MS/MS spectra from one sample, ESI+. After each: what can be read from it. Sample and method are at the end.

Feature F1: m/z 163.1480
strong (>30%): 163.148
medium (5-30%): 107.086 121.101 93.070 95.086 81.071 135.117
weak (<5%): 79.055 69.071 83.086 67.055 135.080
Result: Composition C12H19+; not identified further. tR 12.5 min.
Peaks:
67.055 C5H7+ (loss of C7H12)
69.071 C5H9+ (loss of C7H10)
79.055 C6H7+ (loss of C6H12)
81.071 C6H9+ (loss of C6H10)
83.086 C6H11+ (loss of C6H8)
93.070 C7H9+ (loss of C5H10)
95.086 C7H11+ (loss of C5H8)
107.086 C8H11+ (loss of C4H8)
121.101 C9H13+ (loss of C3H6)
135.117 C10H15+ (loss of C2H4)
163.148 C12H19+ (precursor)

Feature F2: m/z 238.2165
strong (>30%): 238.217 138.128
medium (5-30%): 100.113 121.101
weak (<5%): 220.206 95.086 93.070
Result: Composition C15H28NO+; not identified further. tR 12.5 min.
Peaks:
93.070 C7H9+ (loss of C8H19NO)
95.086 C7H11+ (loss of C8H17NO)
100.113 C6H14N+ (loss of C9H14O)
121.101 C9H13+ (loss of C6H15NO)
138.128 C9H16N+ (loss of C6H12O)
220.206 C15H26N+ (loss of H2O)
238.217 C15H28NO+ (precursor)

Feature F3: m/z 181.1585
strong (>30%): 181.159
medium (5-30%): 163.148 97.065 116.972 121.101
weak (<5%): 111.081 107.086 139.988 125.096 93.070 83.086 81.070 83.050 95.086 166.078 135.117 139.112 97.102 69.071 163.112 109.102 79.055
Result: Composition C12H21O+; not identified further. tR 12.5 min.
Peaks:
69.071 C5H9+ (loss of C7H12O)
79.055 C6H7+ (loss of C6H14O)
81.070 C6H9+ (loss of C6H12O)
83.050 C5H7O+ (loss of C7H14)
83.086 C6H11+ (loss of C6H10O)
93.070 C7H9+ (loss of C5H12O)
95.086 C7H11+ (loss of C5H10O)
97.065 C6H9O+ (loss of C6H12)
97.102 C7H13+ (loss of C5H8O)
107.086 C8H11+ (loss of C4H10O)
109.102 C8H13+ (loss of C4H8O)
111.081 C7H11O+ (loss of C5H10)
121.101 C9H13+ (loss of C3H8O)
125.096 C8H13O+ (loss of C4H8)
135.117 C10H15+ (loss of C2H6O)
139.112 C9H15O+ (loss of C3H6)
163.148 C12H19+ (loss of H2O)
181.159 C12H21O+ (precursor)

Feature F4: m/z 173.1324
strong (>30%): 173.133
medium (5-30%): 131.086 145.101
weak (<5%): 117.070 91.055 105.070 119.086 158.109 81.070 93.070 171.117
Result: Composition C13H17+; not identified further. tR 12.5 min.
Peaks:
81.070 C6H9+ (loss of C7H8)
91.055 C7H7+ (loss of C6H10)
93.070 C7H9+ (loss of C6H8)
105.070 C8H9+ (loss of C5H8)
117.070 C9H9+ (loss of C4H8)
119.086 C9H11+ (loss of C4H6)
131.086 C10H11+ (loss of C3H6)
145.101 C11H13+ (loss of C2H4)
173.133 C13H17+ (precursor)

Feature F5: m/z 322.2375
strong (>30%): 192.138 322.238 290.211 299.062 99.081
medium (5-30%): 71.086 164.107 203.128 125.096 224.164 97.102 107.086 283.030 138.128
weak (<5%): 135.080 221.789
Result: Likely formula C19H31NO3 ([M+H]+, ion C19H32NO3+). Class: Organooxygen compounds. tR 12.5 min.
Peaks:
71.086 C5H11+
97.102 C7H13+
99.081 C6H11O+
107.086 C8H11+
125.096 C8H13O+ (loss of C11H19NO2)
135.080 C9H11O+ (loss of C10H21NO2)
138.128 C9H16N+ (loss of C10H16O3)
164.107 C10H14NO+ (loss of C9H18O2)
192.138 C12H18NO+ (loss of C7H14O2)
224.164 C13H22NO2+ (loss of C6H10O)
290.211 C18H28NO2+ (loss of CH4O)
322.238 C19H32NO3+ (precursor)

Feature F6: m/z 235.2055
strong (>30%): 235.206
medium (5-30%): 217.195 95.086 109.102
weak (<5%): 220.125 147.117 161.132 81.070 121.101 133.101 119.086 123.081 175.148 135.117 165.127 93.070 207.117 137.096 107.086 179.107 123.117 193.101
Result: Composition C16H27O+; not identified further. tR 12.6 min.
Peaks:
81.070 C6H9+ (loss of C10H18O)
93.070 C7H9+ (loss of C9H18O)
95.086 C7H11+ (loss of C9H16O)
107.086 C8H11+ (loss of C8H16O)
109.102 C8H13+ (loss of C8H14O)
119.086 C9H11+ (loss of C7H16O)
121.101 C9H13+ (loss of C7H14O)
123.081 C8H11O+ (loss of C8H16)
123.117 C9H15+ (loss of C7H12O)
133.101 C10H13+ (loss of C6H14O)
135.117 C10H15+ (loss of C6H12O)
137.096 C9H13O+ (loss of C7H14)
147.117 C11H15+ (loss of C5H12O)
161.132 C12H17+ (loss of C4H10O)
165.127 C11H17O+ (loss of C5H10)
175.148 C13H19+ (loss of C3H8O)
217.195 C16H25+ (loss of H2O)
235.206 C16H27O+ (precursor)

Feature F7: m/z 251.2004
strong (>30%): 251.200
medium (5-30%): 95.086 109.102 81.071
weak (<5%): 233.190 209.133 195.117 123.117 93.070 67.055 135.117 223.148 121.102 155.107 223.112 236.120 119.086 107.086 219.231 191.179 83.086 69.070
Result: Composition C16H27O2+; not identified further. tR 12.7 min.
Peaks:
67.055 C5H7+ (loss of C11H20O2)
69.070 C5H9+ (loss of C11H18O2)
81.071 C6H9+ (loss of C10H18O2)
83.086 C6H11+ (loss of C10H16O2)
93.070 C7H9+ (loss of C9H18O2)
95.086 C7H11+ (loss of C9H16O2)
107.086 C8H11+ (loss of C8H16O2)
109.102 C8H13+ (loss of C8H14O2)
119.086 C9H11+ (loss of C7H16O2)
121.102 C9H13+ (loss of C7H14O2)
123.117 C9H15+ (loss of C7H12O2)
135.117 C10H15+ (loss of C6H12O2)
155.107 C9H15O2+ (loss of C7H12)
191.179 C14H23+ (loss of C2H4O2)
233.190 C16H25O+ (loss of H2O)
251.200 C16H27O2+ (precursor)

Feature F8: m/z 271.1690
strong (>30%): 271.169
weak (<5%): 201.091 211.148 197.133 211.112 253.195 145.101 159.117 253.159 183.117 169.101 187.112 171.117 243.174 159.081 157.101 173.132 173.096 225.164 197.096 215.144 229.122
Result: Composition C18H23O2+; not identified further. tR 12.7 min.
Peaks:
145.101 C11H13+ (loss of C7H10O2)
157.101 C12H13+ (loss of C6H10O2)
159.081 C11H11O+ (loss of C7H12O)
159.117 C12H15+ (loss of C6H8O2)
169.101 C13H13+ (loss of C5H10O2)
171.117 C13H15+ (loss of C5H8O2)
173.096 C12H13O+ (loss of C6H10O)
173.132 C13H17+ (loss of C5H6O2)
183.117 C14H15+ (loss of C4H8O2)
187.112 C13H15O+ (loss of C5H8O)
197.096 C14H13O+ (loss of C4H10O)
197.133 C15H17+ (loss of C3H6O2)
201.091 C13H13O2+ (loss of C5H10)
211.112 C15H15O+ (loss of C3H8O)
211.148 C16H19+ (loss of C2H4O2)
215.144 C15H19O+ (loss of C3H4O)
225.164 C17H21+ (loss of CH2O2)
229.122 C15H17O2+ (loss of C3H6)
243.174 C17H23O+ (loss of CO)
253.159 C18H21O+ (loss of H2O)
271.169 C18H23O2+ (precursor)

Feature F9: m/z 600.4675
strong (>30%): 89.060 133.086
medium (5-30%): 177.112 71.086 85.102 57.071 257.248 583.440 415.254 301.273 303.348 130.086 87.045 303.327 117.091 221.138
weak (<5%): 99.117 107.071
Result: Composition C30H66NO10+; not identified further. Class: Organooxygen compounds. tR 12.7 min.
Peaks:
57.071 C4H9+
71.086 C5H11+
85.102 C6H13+
87.045 C4H7O2+
89.060 C4H9O2+
99.117 C7H15+
107.071 C4H11O3+
117.091 C6H13O2+
133.086 C6H13O3+
177.112 C8H17O4+
257.248 C16H33O2+

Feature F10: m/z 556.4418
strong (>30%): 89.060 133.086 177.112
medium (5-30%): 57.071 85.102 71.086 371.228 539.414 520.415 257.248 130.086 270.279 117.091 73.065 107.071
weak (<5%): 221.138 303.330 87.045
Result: Composition C28H62NO9+; not identified further. Class: Organooxygen compounds. tR 12.7 min.
Peaks:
57.071 C4H9+
71.086 C5H11+
73.065 C4H9O+
85.102 C6H13+
87.045 C4H7O2+
89.060 C4H9O2+
107.071 C4H11O3+
117.091 C6H13O2+
133.086 C6H13O3+
177.112 C8H17O4+
221.138 C10H21O5+
257.248 C16H33O2+
371.228 C16H35O9+ (loss of C12H27N)

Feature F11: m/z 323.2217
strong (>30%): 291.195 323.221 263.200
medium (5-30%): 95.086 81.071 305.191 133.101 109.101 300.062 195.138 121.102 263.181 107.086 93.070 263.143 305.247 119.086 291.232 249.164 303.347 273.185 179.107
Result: Composition C19H31O4+; not identified further. tR 12.8 min.
Peaks:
81.071 C6H9+
93.070 C7H9+
95.086 C7H11+
107.086 C8H11+
109.101 C8H13+
119.086 C9H11+
121.102 C9H13+
133.101 C10H13+ (loss of C9H18O4)
179.107 C11H15O2+ (loss of C8H16O2)
195.138 C12H19O2+ (loss of C7H12O2)
263.200 C17H27O2+ (loss of C2H4O2)
273.185 C18H25O2+ (loss of CH6O2)
291.195 C18H27O3+ (loss of CH4O)
323.221 C19H31O4+ (precursor)

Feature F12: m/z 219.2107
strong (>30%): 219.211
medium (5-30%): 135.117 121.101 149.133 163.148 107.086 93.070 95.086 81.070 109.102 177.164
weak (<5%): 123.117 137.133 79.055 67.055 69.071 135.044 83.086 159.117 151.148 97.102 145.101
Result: Composition C16H27+; not identified further. tR 12.8 min.
Peaks:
67.055 C5H7+ (loss of C11H20)
69.071 C5H9+ (loss of C11H18)
79.055 C6H7+ (loss of C10H20)
81.070 C6H9+ (loss of C10H18)
83.086 C6H11+ (loss of C10H16)
93.070 C7H9+ (loss of C9H18)
95.086 C7H11+ (loss of C9H16)
97.102 C7H13+ (loss of C9H14)
107.086 C8H11+ (loss of C8H16)
109.102 C8H13+ (loss of C8H14)
121.101 C9H13+ (loss of C7H14)
123.117 C9H15+ (loss of C7H12)
135.117 C10H15+ (loss of C6H12)
137.133 C10H17+ (loss of C6H10)
149.133 C11H17+ (loss of C5H10)
151.148 C11H19+ (loss of C5H8)
163.148 C12H19+ (loss of C4H8)
177.164 C13H21+ (loss of C3H6)
219.211 C16H27+ (precursor)

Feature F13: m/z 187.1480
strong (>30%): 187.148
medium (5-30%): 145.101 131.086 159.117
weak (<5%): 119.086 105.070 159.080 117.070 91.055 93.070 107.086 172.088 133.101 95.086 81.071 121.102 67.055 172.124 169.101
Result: Composition C14H19+; not identified further. tR 12.8 min.
Peaks:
67.055 C5H7+ (loss of C9H12)
81.071 C6H9+ (loss of C8H10)
91.055 C7H7+ (loss of C7H12)
93.070 C7H9+ (loss of C7H10)
95.086 C7H11+ (loss of C7H8)
105.070 C8H9+ (loss of C6H10)
107.086 C8H11+ (loss of C6H8)
117.070 C9H9+ (loss of C5H10)
119.086 C9H11+ (loss of C5H8)
121.102 C9H13+ (loss of C5H6)
131.086 C10H11+ (loss of C4H8)
133.101 C10H13+ (loss of C4H6)
145.101 C11H13+ (loss of C3H6)
159.117 C12H15+ (loss of C2H4)
187.148 C14H19+ (precursor)

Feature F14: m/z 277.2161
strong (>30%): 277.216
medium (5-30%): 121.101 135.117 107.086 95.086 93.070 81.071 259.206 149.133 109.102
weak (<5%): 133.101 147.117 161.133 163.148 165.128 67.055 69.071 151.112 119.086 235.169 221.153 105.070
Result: Composition C18H29O2+; not identified further. Class: Fatty Acyls. tR 12.9 min.
Peaks:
67.055 C5H7+
69.071 C5H9+
81.071 C6H9+ (loss of C12H20O2)
93.070 C7H9+ (loss of C11H20O2)
95.086 C7H11+ (loss of C11H18O2)
105.070 C8H9+ (loss of C10H20O2)
107.086 C8H11+ (loss of C10H18O2)
109.102 C8H13+ (loss of C10H16O2)
119.086 C9H11+ (loss of C9H18O2)
121.101 C9H13+ (loss of C9H16O2)
133.101 C10H13+ (loss of C8H16O2)
135.117 C10H15+ (loss of C8H14O2)
147.117 C11H15+ (loss of C7H14O2)
149.133 C11H17+ (loss of C7H12O2)
151.112 C10H15O+ (loss of C8H14O)
161.133 C12H17+ (loss of C6H12O2)
163.148 C12H19+ (loss of C6H10O2)
165.128 C11H17O+ (loss of C7H12O)
221.153 C14H21O2+ (loss of C4H8)
235.169 C15H23O2+ (loss of C3H6)
259.206 C18H27O+ (loss of H2O)
277.216 C18H29O2+ (precursor)

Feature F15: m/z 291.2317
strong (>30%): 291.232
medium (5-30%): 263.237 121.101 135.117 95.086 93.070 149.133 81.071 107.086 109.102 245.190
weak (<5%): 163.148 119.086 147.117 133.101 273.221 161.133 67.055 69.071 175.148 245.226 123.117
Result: Composition C19H31O2+; not identified further. tR 12.9 min.
Peaks:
67.055 C5H7+
69.071 C5H9+
81.071 C6H9+
93.070 C7H9+ (loss of C12H22O2)
95.086 C7H11+ (loss of C12H20O2)
107.086 C8H11+ (loss of C11H20O2)
109.102 C8H13+ (loss of C11H18O2)
119.086 C9H11+ (loss of C10H20O2)
121.101 C9H13+ (loss of C10H18O2)
123.117 C9H15+ (loss of C10H16O2)
133.101 C10H13+ (loss of C9H18O2)
135.117 C10H15+ (loss of C9H16O2)
147.117 C11H15+ (loss of C8H16O2)
149.133 C11H17+ (loss of C8H14O2)
161.133 C12H17+ (loss of C7H14O2)
163.148 C12H19+ (loss of C7H12O2)
175.148 C13H19+ (loss of C6H12O2)
245.190 C17H25O+ (loss of C2H6O)
245.226 C18H29+ (loss of CH2O2)
263.237 C18H31O+ (loss of CO)
273.221 C19H29O+ (loss of H2O)
291.232 C19H31O2+ (precursor)

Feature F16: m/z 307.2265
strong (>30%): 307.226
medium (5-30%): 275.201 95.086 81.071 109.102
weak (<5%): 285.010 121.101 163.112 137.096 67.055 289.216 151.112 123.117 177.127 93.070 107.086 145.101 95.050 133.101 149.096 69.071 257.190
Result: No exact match. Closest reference: FA 18:2;O3 ([M+H-2H2O]+ 293.2111), shifted by +14.0157 (+CH2). That gives C19H31O3+. Most simply one more CH2 (methylated form or homolog), position undetermined. The link is tentative. tR 12.9 min.
Peaks:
67.055 C5H7+
69.071 C5H9+
81.071 C6H9+
93.070 C7H9+
95.050 C6H7O+
95.086 C7H11+
107.086 C8H11+
109.102 C8H13+ (loss of C11H18O3)
121.101 C9H13+ (loss of C10H18O3)
123.117 C9H15+ (loss of C10H16O3)
133.101 C10H13+ (loss of C9H18O3)
137.096 C9H13O+ (loss of C10H18O2)
145.101 C11H13+ (loss of C8H18O3)
149.096 C10H13O+ (loss of C9H18O2)
151.112 C10H15O+ (loss of C9H16O2)
163.112 C11H15O+ (loss of C8H16O2)
177.127 C12H17O+ (loss of C7H14O2)
257.190 C18H25O+ (loss of CH6O2)
275.201 C18H27O2+ (loss of CH4O)
307.226 C19H31O3+ (precursor)

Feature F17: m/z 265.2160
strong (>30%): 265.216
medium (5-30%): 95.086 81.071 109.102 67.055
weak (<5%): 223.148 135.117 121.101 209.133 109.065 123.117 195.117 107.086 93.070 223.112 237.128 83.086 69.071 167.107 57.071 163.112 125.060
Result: Composition C17H29O2+; not identified further. tR 12.9 min.
Peaks:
57.071 C4H9+
67.055 C5H7+ (loss of C12H22O2)
69.071 C5H9+ (loss of C12H20O2)
81.071 C6H9+ (loss of C11H20O2)
83.086 C6H11+ (loss of C11H18O2)
93.070 C7H9+ (loss of C10H20O2)
95.086 C7H11+ (loss of C10H18O2)
107.086 C8H11+ (loss of C9H18O2)
109.065 C7H9O+ (loss of C10H20O)
109.102 C8H13+ (loss of C9H16O2)
121.101 C9H13+ (loss of C8H16O2)
123.117 C9H15+ (loss of C8H14O2)
125.060 C7H9O2+ (loss of C10H20)
135.117 C10H15+ (loss of C7H14O2)
163.112 C11H15O+ (loss of C6H14O)
167.107 C10H15O2+ (loss of C7H14)
265.216 C17H29O2+ (precursor)

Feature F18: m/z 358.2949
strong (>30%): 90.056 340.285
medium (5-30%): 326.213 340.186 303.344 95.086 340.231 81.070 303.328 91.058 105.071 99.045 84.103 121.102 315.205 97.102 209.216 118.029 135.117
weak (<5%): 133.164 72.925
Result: Composition C20H40NO4+; not identified further. tR 12.9 min.
Peaks:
81.070 C6H9+
90.056 C3H8NO2+
95.086 C7H11+
97.102 C7H13+
99.045 C5H7O2+
105.071 C8H9+
121.102 C9H13+
135.117 C10H15+
340.285 C20H38NO3+ (loss of H2O)

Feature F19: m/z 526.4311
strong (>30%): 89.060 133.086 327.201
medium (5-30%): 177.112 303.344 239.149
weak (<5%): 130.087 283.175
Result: Likely formula C27H56O8 ([M+NH4]+, ion C27H60NO8+). Class: Organooxygen compounds. tR 13.0 min.
Peaks:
239.149 C10H23O6+
327.201 C14H31O8+ (loss of C13H29N)
Candidates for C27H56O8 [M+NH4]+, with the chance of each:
19% CCCCCCCCCCCCCOCCOCCOCCOCCOCCOCCOCCO
10% CCCCCCCCCCCC(C)OCCOCCOCCOCCOCCOCCOCCO (in silico)
71% not listed

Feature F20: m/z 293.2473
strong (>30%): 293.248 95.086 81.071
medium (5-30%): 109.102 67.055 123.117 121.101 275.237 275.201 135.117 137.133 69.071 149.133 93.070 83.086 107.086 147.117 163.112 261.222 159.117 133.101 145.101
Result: Composition C19H33O2+; not identified further. tR 13.0 min.
Peaks:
67.055 C5H7+
69.071 C5H9+
81.071 C6H9+
83.086 C6H11+
93.070 C7H9+
95.086 C7H11+ (loss of C12H22O2)
107.086 C8H11+ (loss of C11H22O2)
109.102 C8H13+ (loss of C11H20O2)
121.101 C9H13+ (loss of C10H20O2)
123.117 C9H15+ (loss of C10H18O2)
133.101 C10H13+ (loss of C9H20O2)
135.117 C10H15+ (loss of C9H18O2)
137.133 C10H17+ (loss of C9H16O2)
145.101 C11H13+ (loss of C8H20O2)
147.117 C11H15+ (loss of C8H18O2)
149.133 C11H17+ (loss of C8H16O2)
159.117 C12H15+ (loss of C7H18O2)
163.112 C11H15O+ (loss of C8H18O)
261.222 C18H29O+ (loss of CH4O)
275.237 C19H31O+ (loss of H2O)
293.248 C19H33O2+ (precursor)

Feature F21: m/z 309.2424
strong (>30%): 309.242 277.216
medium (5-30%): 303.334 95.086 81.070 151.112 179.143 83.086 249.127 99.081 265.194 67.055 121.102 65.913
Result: Composition C19H33O3+; not identified further. tR 13.1 min.
Peaks:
67.055 C5H7+
81.070 C6H9+
83.086 C6H11+
95.086 C7H11+
99.081 C6H11O+
121.102 C9H13+ (loss of C10H20O3)
151.112 C10H15O+ (loss of C9H18O2)
179.143 C12H19O+ (loss of C7H14O2)
277.216 C18H29O2+ (loss of CH4O)
309.242 C19H33O3+ (precursor)

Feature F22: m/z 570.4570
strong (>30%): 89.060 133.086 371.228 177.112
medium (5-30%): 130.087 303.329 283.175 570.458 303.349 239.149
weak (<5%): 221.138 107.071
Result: Likely formula C29H60O9 ([M+NH4]+, ion C29H64NO9+). tR 13.1 min.
Peaks:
89.060 C4H9O2+
107.071 C4H11O3+
133.086 C6H13O3+
177.112 C8H17O4+
221.138 C10H21O5+
239.149 C10H23O6+
283.175 C12H27O7+
371.228 C16H35O9+ (loss of C13H29N)
570.458 C29H64NO9+ (precursor)
Candidates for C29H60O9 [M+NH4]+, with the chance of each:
26% CCCCCCCCCCCC(C)OCCOCCOCCOCCOCCOCCOCCOCCO
14% CCCCCCCCCCCCCOCCOCCOCCOCCOCCOCCOCCOCCO
4% CCCCCCCCCCC(CC)OCCOCCOCCOCCOCCOCCOCCOCCO (in silico)
3% CCCCCCC(CCCCCC)OCCOCCOCCOCCOCCOCCOCCOCCO (in silico)
53% not listed

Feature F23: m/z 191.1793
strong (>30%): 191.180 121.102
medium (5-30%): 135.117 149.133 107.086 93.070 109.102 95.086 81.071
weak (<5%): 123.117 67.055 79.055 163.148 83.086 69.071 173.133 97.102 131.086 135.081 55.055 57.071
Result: Composition C14H23+; not identified further. tR 13.1 min.
Peaks:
55.055 C4H7+ (loss of C10H16)
57.071 C4H9+ (loss of C10H14)
67.055 C5H7+ (loss of C9H16)
69.071 C5H9+ (loss of C9H14)
79.055 C6H7+ (loss of C8H16)
81.071 C6H9+ (loss of C8H14)
83.086 C6H11+ (loss of C8H12)
93.070 C7H9+ (loss of C7H14)
95.086 C7H11+ (loss of C7H12)
97.102 C7H13+ (loss of C7H10)
107.086 C8H11+ (loss of C6H12)
109.102 C8H13+ (loss of C6H10)
121.102 C9H13+ (loss of C5H10)
123.117 C9H15+ (loss of C5H8)
135.117 C10H15+ (loss of C4H8)
149.133 C11H17+ (loss of C3H6)
163.148 C12H19+ (loss of C2H4)
191.180 C14H23+ (precursor)

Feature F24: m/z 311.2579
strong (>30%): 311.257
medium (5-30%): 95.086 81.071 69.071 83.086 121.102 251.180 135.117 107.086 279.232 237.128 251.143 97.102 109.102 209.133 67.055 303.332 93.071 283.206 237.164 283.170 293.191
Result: Composition C19H35O3+; not identified further. tR 13.2 min.
Peaks:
67.055 C5H7+
69.071 C5H9+
81.071 C6H9+
83.086 C6H11+
93.071 C7H9+
95.086 C7H11+
97.102 C7H13+
107.086 C8H11+
109.102 C8H13+
121.102 C9H13+ (loss of C10H22O3)
135.117 C10H15+ (loss of C9H20O3)
311.257 C19H35O3+ (precursor)

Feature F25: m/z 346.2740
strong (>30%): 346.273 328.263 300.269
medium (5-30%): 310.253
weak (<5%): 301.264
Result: Composition C22H36NO2+; not identified further. tR 13.2 min.
Peaks:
300.269 C21H34N+ (loss of CH2O2)
310.253 C22H32N+ (loss of 2 H2O)
328.263 C22H34NO+ (loss of H2O)
346.273 C22H36NO2+ (precursor)

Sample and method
Listed for the study as a whole: Synechococcus, environmental samples
Instrument: Orbitrap QExactive HF
Preparation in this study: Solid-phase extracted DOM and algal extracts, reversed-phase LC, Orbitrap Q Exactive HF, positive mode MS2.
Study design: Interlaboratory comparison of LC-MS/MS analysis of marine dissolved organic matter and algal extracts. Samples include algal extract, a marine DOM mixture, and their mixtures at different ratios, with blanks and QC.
Material: mixture of algal extract and marine DOM
Title: DOM Interlab-LCMS 2021 - lab15
Tags: DOM, Interlab Study
